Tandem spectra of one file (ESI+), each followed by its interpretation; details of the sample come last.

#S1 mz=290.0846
[96.0445,15][C5H6NO+] [111.0133,13][C5H5NS+•]
[112.0213,89][C5H6NS+] [127.0083,9][C5H5NOS+•]
[128.0164,15][C5H6NOS+] [137.0595,18][C8H9O2+]
[151.0755,13][C9H11O2+] [244.0784,8][C14H14NOS+]
[248.0733,24][C13H14NO2S+] [290.0839,100][C15H16NO3S+ precursor]
Call: Ion C15H16NO3S+, likely [M+H]+ of C15H15NO3S; structure open. Observed at 2.5 min.

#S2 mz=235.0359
[111.0136,10][C5H5NS+•] [112.0213,25][C5H6NS+]
[124.0214,68][C6H6NS+] [125.0292,45][C6H7NS+•]
[235.0353,100][C11H11N2S2+ precursor]
Call: Ion C11H11N2S2+, likely [M+H]+ of C11H10N2S2; structure open. Observed at 3.0 min.

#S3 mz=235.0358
[111.0136,10][C5H5NS+•] [112.0213,29][C5H6NS+]
[124.0214,61][C6H6NS+] [125.0291,41][C6H7NS+•]
[235.0353,100][C11H11N2S2+ precursor]
Call: Ion C11H11N2S2+, likely [M+H]+ of C11H10N2S2; structure open. Observed at 3.0 min.

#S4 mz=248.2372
[58.0658,17][C3H8N+] [91.0544,78][C7H7+]
[156.1745,30][C10H22N+] [248.2368,100][C17H30N+ precursor]
Call: Composition C17H30N+; not identified further. Observed at 3.0 min.

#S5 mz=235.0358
[111.0135,12][C5H5NS+•] [124.0215,5][C6H6NS+]
[125.0292,37][C6H7NS+•] [187.0320,20][C10H7N2S+]
[188.0398,16][C10H8N2S+•] [201.0478,4][C11H9N2S+]
[223.0064,2] [235.0354,100][C11H11N2S2+ precursor]
Call: Ion C11H11N2S2+, likely [M+H]+ of C11H10N2S2; structure open. Observed at 3.0 min.

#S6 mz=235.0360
[111.0136,16][C5H5NS+•] [125.0292,41][C6H7NS+•]
[201.0478,4][C11H9N2S+] [202.0553,3]
[235.0355,100][C11H11N2S2+ precursor]
Call: Ion C11H11N2S2+, likely [M+H]+ of C11H10N2S2; structure open. Observed at 3.1 min.

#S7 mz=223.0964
[62.0190,16] [149.0230,100][C8H5O3+]
[177.0542,22][C10H9O3+]
Call: Diethyl phthalate, CCOC(=O)c1ccccc1C(=O)OCC; C12H14O4, [M+H]+. No standard was run. Observed at 3.2 min.
Possible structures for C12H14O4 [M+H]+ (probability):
- Diethyl phthalate, CCOC(=O)c1ccccc1C(=O)OCC (0.90)
- 3,3-diethoxy-2-benzofuran-1-one, CCOC1(OCC)OC(=O)c2ccccc21 (0.05)
- something else (0.05)

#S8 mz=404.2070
[69.0341,13][C4H5O+] [83.0496,5][C5H7O+]
[85.0288,5][C4H5O2+] [93.0702,10][C7H9+]
[105.0699,100][C8H9+] [121.0647,49][C8H9O+]
[129.0546,6][C6H9O3+] [147.0651,6][C6H11O4+]
[267.1220,6][C14H19O5+] [387.1798,12][C22H27O6+]
Call: Ion C22H30NO6+, likely [M+NH4]+ of C22H26O6; structure open. Observed at 3.4 min.
Possible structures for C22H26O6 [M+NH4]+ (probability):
- Cc1ccc(C2OC3COC(c4ccc(C)cc4)OC3C(C(O)CO)O2)cc1 (0.47)
- Cc1ccc(C2OCC(C(O)C(O)C3COC(c4ccc(C)cc4)O3)O2)cc1 (0.09)
- Cc1ccccc1C1OC2COC(c3ccccc3C)OC2C(C(O)CO)O1 (0.04)
- Cc1ccc(C2OCC(C3OC(c4ccc(C)cc4)OC3C(O)CO)O2)cc1 (0.03)
- something else (0.37)

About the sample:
MS platform: LTQ Orbitrap
Study design: A set of pure natural compounds isolated from various plant species by a company, run as standards for MS/MS spectral library building. No experimental comparison is designed.
Preparation in this study: Pure compounds analysed by LC-MS/MS on an LTQ Orbitrap in positive ion mode.
Run type: standard
Material: pure plant-isolated natural compound
Method: LTQ Orbitrap, positive mode
Dataset: MSMS-Chooser-[PF078-Stds-01]
